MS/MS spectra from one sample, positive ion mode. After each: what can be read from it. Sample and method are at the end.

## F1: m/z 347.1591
198.0790 6
210.0908 12 C14H12NO+
212.0960 11
213.1013 20 C13H13N2O+
226.0727 32
227.0789 11
227.1167 28 C14H15N2O+
229.0963 11 C13H13N2O2+
238.0855 8 C15H12NO2+
240.0886 36
241.0957 92 C14H13N2O2+
242.0999 14
255.1116 100 C15H15N2O2+ (C3H8O3 lost)
256.1153 16
266.0809 6 C16H12NO3+ (C2H11NO2 lost)
268.0834 11
283.1068 40 C16H15N2O3+ (C2H8O2 lost)
284.1092 7
-> Likely formula C18H22N2O5 ([M+H]+, ion C18H23N2O5+). Confidence 0.95. Elutes at 4.3 min.

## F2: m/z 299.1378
194.0941 11 C14H12N+
197.1063 27 C13H13N2+
198.1124 15
211.0874 16
211.1215 69 C14H15N2+ (C3H4O3 lost)
212.1281 66
225.1027 100 C14H13N2O+ (C3H6O2 lost)
226.1064 34
239.1161 54 C15H15N2O+ (C2H4O2 lost)
240.1227 28
254.1120 12
255.1152 17
256.1185 12
257.1274 15 C15H17N2O2+ (C2H2O lost)
271.1425 70 C16H19N2O2+ (CO lost)
283.1076 21 C16H15N2O3+ (CH4 lost)
284.1183 23
299.1348 43 C17H19N2O3+ (precursor)
-> Ion formula C17H19N2O3+; adduct and structure open. Confidence 0.99. Elutes at 4.3 min.

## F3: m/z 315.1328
197.0742 12
198.0778 26
210.0896 16 C14H12NO+
211.0872 17
212.0949 31
213.1009 52 C13H13N2O+
225.0661 18 C13H9N2O2+ (C4H10O2 lost)
225.1004 11 C14H13N2O+ (C3H6O3 lost)
226.0727 65
227.0799 14 C13H11N2O2+ (C4H8O2 lost)
227.1167 30 C14H15N2O+ (C3H4O3 lost)
229.0962 14 C13H13N2O2+ (C4H6O2 lost)
239.1166 12 C15H15N2O+ (C2H4O3 lost)
240.0882 44
241.0958 100 C14H13N2O2+ (C3H6O2 lost)
242.1003 16
255.1125 36 C15H15N2O2+ (C2H4O2 lost)
299.1384 10
-> Likely formula C17H18N2O4 ([M+H]+, ion C17H19N2O4+). Confidence 0.92. Elutes at 4.3 min.

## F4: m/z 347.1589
198.0787 6
210.0914 4 C14H12NO+
212.0953 10
213.1013 21 C13H13N2O+
214.1051 3
225.0655 6
226.0729 38
227.0776 9
227.1169 12 C14H15N2O+
229.0967 12 C13H13N2O2+
240.0892 24
241.0963 100 C14H13N2O2+
242.0997 14
255.1120 32 C15H15N2O2+ (C3H8O3 lost)
256.1140 5
268.0886 3
283.1069 27 C16H15N2O3+ (C2H8O2 lost)
284.1100 5
-> Likely formula C18H22N2O5 ([M+H]+, ion C18H23N2O5+). Confidence 0.95. Elutes at 4.3 min.

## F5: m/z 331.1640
188.0694 19 C11H10NO2+
212.0995 28
213.0972 17
214.0849 24 C13H12NO2+
225.1018 30 C14H13N2O+
226.1109 18
227.0863 18
227.1176 88 C14H15N2O+
228.1036 38
239.1185 43 C15H15N2O+ (C3H8O3 lost)
240.1258 17
241.0927 23
241.1318 35 C15H17N2O+ (C3H6O3 lost)
255.1125 40 C15H15N2O2+ (C3H8O2 lost)
256.0945 100 C15H14NO3+ (C3H9NO lost)
271.1424 28 C16H19N2O2+ (C2H4O2 lost)
313.1505 52 C18H21N2O3+ (H2O lost)
314.1584 21
-> Likely formula C18H22N2O4 ([M+H]+, ion C18H23N2O4+). Confidence 0.82. Elutes at 4.4 min.

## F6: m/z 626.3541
135.1161 6 C10H15+
158.0800 13 C7H12NO3+
161.1318 8 C12H17+
175.1469 10 C13H19+
177.1258 6 C12H17O+
189.1620 8 C14H21+
201.1622 20 C15H21+
215.1774 16 C16H23+
229.1601 6
238.1444 8
255.1107 11
321.2545 19 C24H33+
339.2665 38 C24H35O+
340.2699 11
414.2982 100 C26H40NO3+
415.3012 27
623.0309 33
624.0330 14
-> Likely formula C32H51NO11 ([M+H]+, ion C32H52NO11+). Confidence 0.93. Elutes at 4.4 min.
Ranked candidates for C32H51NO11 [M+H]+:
- 23% Glycochenodeoxycholic acid 3-glucuronide, CC(CCC(=O)NCC(=O)O)C1CCC2C3C(O)CC4CC(OC5OC(C(=O)O)C(O)C(O)C5O)CCC4(C)C3CCC12C
- 13% CC(CCC(=O)NCC(=O)O)C1CCC2C3CCC4CC(OC5OC(C(=O)O)C(O)C(O)C5O)CCC4(C)C3CC(O)C12C (in silico)
- 64% not listed

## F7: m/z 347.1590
210.0907 22 C14H12NO+
211.0913 10
212.0976 16
213.1022 21 C13H13N2O+
224.1019 11
225.1025 9 C14H13N2O+
226.0721 19
226.1066 12 C11H16NO4+
227.1171 38 C14H15N2O+
240.0871 23
241.0952 81 C14H13N2O2+
241.1328 25 C15H17N2O+
242.1011 18
255.1110 100 C15H15N2O2+ (C3H8O3 lost)
256.1157 16
283.1082 52 C16H15N2O3+ (C2H8O2 lost)
284.1105 12
301.1544 12 C17H21N2O3+ (CH2O2 lost)
-> Ion formula C18H23N2O5+; adduct and structure open. Confidence 0.95. Elutes at 4.5 min.

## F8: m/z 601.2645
148.0030 3
243.1093 9
255.1164 2
271.1436 3
285.1211 8 C16H17N2O3+
297.1231 3
299.0911 2
299.1382 100 C17H19N2O3+
300.1423 22
301.1232 2
301.1483 3
303.1315 12 C16H19N2O4+
-> Ion formula C33H37N4O7+; adduct and structure open. Class: Tetrapyrroles and derivatives. Confidence 0.95. Elutes at 4.5 min.

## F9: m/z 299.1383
194.0935 12
195.1006 14 C11H15O3+
197.1069 22 C13H13N2+
198.1140 14
211.0878 12
211.1226 56 C14H15N2+ (C3H4O3 lost)
212.1297 61
225.1015 100 C14H13N2O+ (C3H6O2 lost)
226.1061 22
239.1165 32 C15H15N2O+ (C2H4O2 lost)
240.1241 23
255.1106 13 C15H15N2O2+ (C2H4O lost)
256.1151 12
257.1258 16 C15H17N2O2+ (C2H2O lost)
271.1432 51 C16H19N2O2+ (CO lost)
283.1074 15 C16H15N2O3+ (CH4 lost)
284.1131 22
299.1390 45 C17H19N2O3+ (precursor)
-> Ion formula C17H19N2O3+; adduct and structure open. Confidence 0.99. Elutes at 4.6 min.

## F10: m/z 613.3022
174.0909 16 C11H12NO+
225.1022 16 C14H13N2O+
227.1169 15 C14H15N2O+
236.1010 11 C11H14N3O3+
241.1296 10
267.1126 24 C16H15N2O2+
285.1219 13 C16H17N2O3+
296.1270 20 C18H18NO3+
299.1383 88 C17H19N2O3+
300.1414 28
301.1482 22 C12H21N4O5+
313.1526 100 C18H21N2O3+
314.1584 28
440.2120 14
490.2142 13
492.2181 13 C32H30NO4+
596.2753 33 C35H38N3O6+ (NH3 lost)
597.2822 15
-> Likely formula C35H40N4O6 ([M+H]+, ion C35H41N4O6+). Class: Tetrapyrroles and derivatives. Confidence 0.94. Elutes at 4.7 min.
Ranked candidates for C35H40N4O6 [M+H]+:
- 13% C=CC1=C(C)C(=Cc2[nH]c(CC3N=C(C=C4NC(=O)C(C)=C4C=C)C(C)=C3CCC(=O)OC)c(CCC(=O)OC)c2C)NC1=O (in silico)
- 87% not listed

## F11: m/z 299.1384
182.0920 13
184.1056 11
195.1012 13 C11H15O3+
196.1038 14
197.1056 46 C13H13N2+
206.0812 19 C11H12NO3+ (C6H7N lost)
211.0844 14 C13H11N2O+ (C4H8O2 lost)
211.1219 64 C14H15N2+ (C3H4O3 lost)
212.1297 50
224.0939 20
225.1014 100 C14H13N2O+ (C3H6O2 lost)
226.1077 25
239.1166 63 C15H15N2O+ (C2H4O2 lost)
240.1229 67
255.1082 13
257.1281 28 C15H17N2O2+ (C2H2O lost)
271.1401 19 C16H19N2O2+ (CO lost)
299.1386 73 C17H19N2O3+ (precursor)
-> Ion formula C17H19N2O3+; adduct and structure open. Confidence 0.99. May be an in-source fragment of F10. Elutes at 4.7 min.

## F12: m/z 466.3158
145.0994 13 C11H13+
158.0811 34 C7H12NO3+
159.1169 17 C12H15+
171.1158 13 C13H15+
199.1479 32 C15H19+
209.1318 46 C16H17+
211.1474 19 C16H19+
213.1636 38 C16H21+
225.1605 12 C17H21+
227.1409 43 C16H19O+
227.1769 24 C17H23+
229.1579 13 C16H21O+
319.2418 56 C24H31+
320.2440 15
337.2513 100 C24H33O+
338.2533 27
412.2841 75 C26H38NO3+ (3 H2O lost)
413.2885 24
-> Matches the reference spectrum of glycocholic acid. Formula C26H43NO6, ion [M+H]+, structure CC(CCC(=O)NCC(=O)O)C1CCC2C3C(O)CC4CC(O)CCC4(C)C3CC(O)C12C. Elutes at 4.8 min.

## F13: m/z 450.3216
133.1001 21 C10H13+
147.1160 33 C11H15+
149.1313 20 C11H17+
158.0807 24 C7H12NO3+
159.1158 19 C12H15+
161.1319 34 C12H17+
173.1314 19 C13H17+
175.1477 32 C13H19+
177.1262 24 C12H17O+
189.1619 18 C14H21+
199.1471 18 C15H19+
201.1625 57 C15H21+
213.1633 22 C16H21+
215.1783 42 C16H23+
321.2565 78 C24H33+
339.2678 100 C24H35O+
340.2714 26
414.3001 69 C26H40NO3+ (2 H2O lost)
-> C26H43NO5, seen as [M+H]+. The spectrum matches Glycoursodeoxycholic acid, CC(CCC(=O)NCC(=O)O)C1CCC2C3C(O)CC4CC(O)CCC4(C)C3CCC12C (MSI level 2). The spectrum does not separate it from glycodeoxycholic acid (CC(CCC(=O)NCC(=O)O)C1CCC2C3CCC4CC(O)CCC4(C)C3CC(O)C12C). Elutes at 4.8 min.

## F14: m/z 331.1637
210.0904 61 C14H12NO+
211.0942 23
211.1192 21
212.1002 49
212.1262 20 C11H18NO3+
213.1052 31
224.1065 23 C15H14NO+
225.1029 43
226.1120 19
227.1161 60 C14H15N2O+
239.1164 48 C15H15N2O+ (C3H8O3 lost)
240.1210 26 C12H18NO4+ (C6H5N lost)
271.1402 29 C16H19N2O2+ (C2H4O2 lost)
285.1563 50 C17H21N2O2+ (CH2O2 lost)
286.1293 27
299.1375 23 C17H19N2O3+ (CH4O lost)
313.1532 100 C18H21N2O3+ (H2O lost)
314.1550 19
-> Likely formula C18H22N2O4 ([M+H]+, ion C18H23N2O4+). Confidence 0.91. Elutes at 4.9 min.
Ranked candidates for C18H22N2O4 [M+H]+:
- 7% CCC1=C(C)C(=O)NC1=Cc1[nH]c(C=O)c(CCC(=O)OC)c1C
- 6% CCC1=C(C)C(=Cc2[nH]c(C=O)c(CCC(=O)OC)c2C)NC1=O
- 87% not listed

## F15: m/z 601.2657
227.1171 2
243.1130 5 C14H15N2O2+
267.1103 5 C16H15N2O2+
271.1437 4
282.1130 3
285.1221 22 C16H17N2O3+
286.1241 4
299.1376 100 C17H19N2O3+
300.1414 22
301.1502 8
303.1347 3
313.1528 21 C18H21N2O3+
314.1568 5
315.1691 3
582.2562 6
583.2634 3
599.2839 5
-> Likely formula C33H36N4O7 ([M+H]+, ion C33H37N4O7+). Confidence 0.91. Elutes at 5.1 min.

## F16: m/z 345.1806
197.1043 10
211.0871 11 C13H11N2O+
211.1215 19 C14H15N2+
225.0997 32 C14H13N2O+
226.1093 21
239.1162 67 C15H15N2O+
240.1222 17
241.0960 10 C14H13N2O2+
241.1304 27 C15H17N2O+
253.1329 20 C16H17N2O+ (C3H8O3 lost)
254.1487 12
256.1230 11
271.1417 21 C16H19N2O2+ (C3H6O2 lost)
272.1447 10
285.1598 16 C17H21N2O2+ (C2H4O2 lost)
298.1285 9
313.1527 100 C18H21N2O3+ (CH4O lost)
314.1574 21
-> Ion formula C19H25N2O4+; adduct and structure open. Confidence 0.94. Elutes at 5.4 min.

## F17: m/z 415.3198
107.0848 22 C8H11+
109.1003 20 C8H13+
119.0858 27 C9H11+
131.0838 18 C10H11+
133.0985 29
145.0999 29 C11H13+
147.1158 34 C11H15+
149.1326 17 C11H17+
157.0989 17 C12H13+
159.1161 100 C12H15+
161.1311 33 C12H17+
173.1313 35 C13H17+
185.1322 23 C14H17+
199.1476 37 C15H19+
201.1620 19 C15H21+
213.1635 46 C16H21+
397.3092 59 C27H41O2+ (H2O lost)
398.3098 19
-> Ion formula C27H43O3+; adduct and structure open. Confidence 1.00. Elutes at 5.5 min.

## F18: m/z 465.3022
95.0849 29 C7H11+
105.0686 27 C8H9+
107.0847 24 C8H11+
109.1009 29 C8H13+
119.0837 22 C9H11+
121.1009 30 C9H13+
133.0995 34 C10H13+
135.1155 35 C10H15+
145.1002 25 C11H13+
147.1158 92 C11H15+
149.1291 41
159.1156 23 C12H15+
161.1309 100 C12H17+
175.1490 30 C10H23S+
201.1620 23 C15H21+
215.1774 27 C16H23+
255.1124 27
465.3024 26 C27H45O4S+ (precursor)
-> Ion formula C27H45O4S+; adduct and structure open. Confidence 0.98. Elutes at 5.5 min.

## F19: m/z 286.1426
115.0530 19 C9H7+
117.0695 2
135.0433 20 C8H7O2+
136.0468 2
143.0479 21 C10H7O+
144.0522 3
151.0988 2
159.0435 5 C10H7O2+
171.0433 25 C11H7O2+
172.0484 2
173.0588 5 C11H9O2+
201.0531 100 C12H9O3+ (C5H11N lost)
202.0568 13
286.1417 5 C17H20NO3+ (precursor)
-> Level 2: Piperine | C17H19NO3 | [M+H]+ | O=C(C=CC=Cc1ccc2c(c1)OCO2)N1CCCCC1. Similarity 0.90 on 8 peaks. Elutes at 5.5 min.

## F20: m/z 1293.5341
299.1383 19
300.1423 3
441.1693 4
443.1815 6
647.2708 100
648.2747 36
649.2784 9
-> Unknown. Elutes at 5.6 min.

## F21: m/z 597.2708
227.1171 2
237.1015 2
253.1331 2
271.1072 2
279.1118 3 C17H15N2O2+
285.1216 3 C16H17N2O3+
297.1225 55 C17H17N2O3+
298.1262 11
299.1360 6 C17H19N2O3+
311.1380 62 C18H19N2O3+
312.1418 12
313.1520 7 C18H21N2O3+
465.2271 2
523.2323 2
524.2410 2
569.2749 2
579.2611 3 C34H35N4O5+ (H2O lost)
597.2706 100 C34H37N4O6+ (precursor)
-> Likely formula C34H36N4O6 ([M+H]+, ion C34H37N4O6+). Confidence 0.91. Elutes at 5.8 min.
Ranked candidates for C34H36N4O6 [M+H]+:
- 5% C=CC1=C(C)C(C=c2[nH]c(=Cc3[nH]c(C=C4NC(=O)C(C)=C4C=C)c(C)c3CCC(=O)O)c(CCC(=O)OC)c2C)=NC1=O (in silico)
- 5% C=CC1=C(C)C(C=c2[nH]c(=Cc3[nH]c(C=C4NC(=O)C(C)=C4C=C)c(C)c3CCC(=O)OC)c(CCC(=O)O)c2C)=NC1=O (in silico)
- 90% not listed

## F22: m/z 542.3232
86.0971 3
95.0843 4
104.1064 21 C5H14NO+
126.0166 3
135.1125 4
184.0727 100 C5H15NO4P+
185.0753 7
203.1826 5
251.0741 3
255.1381 3
258.1006 3
299.1331 3
375.2092 3
481.2294 12
482.2381 6
524.3058 4
540.3060 3
542.3152 6 C28H49NO7P+ (precursor)
-> Lipid: LPC 20:5 (C28H48NO7P, [M+H]+). Elutes at 6.1 min.

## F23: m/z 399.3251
95.0850 18 C7H11+
107.0843 33 C8H11+
109.1002 42 C8H13+
119.0841 27 C9H11+
121.1006 28 C9H13+
133.0996 35 C10H13+
135.1170 41 C10H15+
145.1009 23 C11H13+
147.1160 85 C11H15+
149.1308 36 C11H17+
159.1175 38
161.1315 100 C12H17+
173.1315 20 C13H17+
175.1465 46 C13H19+
189.1622 19 C14H21+
201.1614 20 C15H21+
215.1790 40 C16H23+
399.3242 31 C27H43O2+ (precursor)
-> Level 3: related to the [M+H-2H2O]+ ion of 5beta-Cholestane-3alpha,7alpha,26-triol, CC(CO)CCCC(C)C1CCC2C3C(O)CC4CC(O)CCC4(C)C3CCC12C, with +O -H2 (+13.9793 Da). Ion formula C27H43O2+. Reads as CH2 oxidized to a carbonyl. Elutes at 6.1 min.

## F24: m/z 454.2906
98.9845 3
184.0704 5
239.2326 3
253.0941 2
282.2794 19 C18H36NO+
283.2827 3
313.2722 100 C19H37O3+
314.2761 18
315.2822 5
393.2336 2
-> Ion formula C21H45NO7P+; adduct and structure open. Confidence 1.00. Elutes at 6.4 min.

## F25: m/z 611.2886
279.1112 4
285.1231 4
299.1358 3
311.1369 100 C18H19N2O3+
312.1409 19
313.1524 24 C18H21N2O3+
314.1552 4
465.2246 2
537.2480 4
538.2549 3
611.2848 65 C35H39N4O6+ (precursor)
-> Likely formula C35H38N4O6 ([M+H]+, ion C35H39N4O6+). Confidence 0.98. Elutes at 6.5 min.
Ranked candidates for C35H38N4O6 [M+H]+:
- 30% C=CC1=C(C)C(C=c2[nH]c(=Cc3[nH]c(C=C4NC(=O)C(C)=C4C=C)c(C)c3CCC(=O)OC)c(CCC(=O)OC)c2C)=NC1=O
- 4% C=CC1=C(C)C(C=C2NC(=O)C(CCC(=O)OC)=C2C)=NC1=Cc1[nH]c(C=C2NC(=O)C(CCC(=O)OC)=C2C)c(C=C)c1C
- 3% C=CC1=C(C)C(=O)NC1=Cc1[nH]c(C=c2[nH]c(=CC3=NC(=O)C(C)=C3C=C)c(C)c2CCC(=O)OC)c(CCC(=O)OC)c1C
- 63% not listed

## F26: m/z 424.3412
85.0280 100 C4H5O2+
93.0699 6 C7H9+
95.0859 6 C7H11+
107.0847 6 C8H11+
109.0983 9
121.0983 6
123.1116 4
129.0797 4
133.1006 8 C10H13+
135.1143 7
137.1306 4 C10H17+
144.1006 34 C7H14NO2+
147.1128 9
149.1333 7
189.1667 4
245.2236 6 C18H29+
263.2338 8 C18H31O+
424.3407 94 C25H46NO4+ (precursor)
-> [M]+ of CAR 18:2, C25H46NO4. Confidence 0.92. Elutes at 6.5 min.

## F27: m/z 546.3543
86.0964 2
104.1063 14 C5H14NO+
124.9992 4 C2H6O4P+
184.0723 100 C5H15NO4P+
185.0754 5
258.1092 3
528.3445 3
546.3546 10 C28H53NO7P+ (precursor)
-> Fragments are those of a lysophosphatidylcholine. Mass fits LPC 20:3, C28H52NO7P, as [M+H]+. Elutes at 6.6 min.

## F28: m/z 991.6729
104.1063 10 C5H14NO+
184.0722 22 C5H15NO4P+
478.3285 6
496.3390 100
497.3421 24
498.3448 4
991.6724 12 C48H101N2O14P2+ (precursor)
-> Ion formula C48H101N2O14P2+; adduct and structure open. Confidence 0.98. Elutes at 6.6 min.

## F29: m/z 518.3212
86.0963 3 C5H12N+
104.1064 45 C5H14NO+
105.1102 3
124.9983 2
146.9813 22 C2H5NaO4P+
184.0725 54
216.9788 4
313.2718 28 C19H37O3+
314.2761 6
415.2215 3 C19H37NaO6P+
459.2469 100 C21H41NaO7P+ (C3H9N lost)
460.2527 23
461.2523 3
478.3273 5
518.3231 8 C24H50NNaO7P+ (precursor)
-> C24H50NO7P, [M+Na]+: LPC 16:0 or an isomer (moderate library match). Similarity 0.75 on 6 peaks. Elutes at 6.6 min.

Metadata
Source: Homo sapiens
Instrument: maXis
Material: plasma
Study: S aureus infection biomarkers
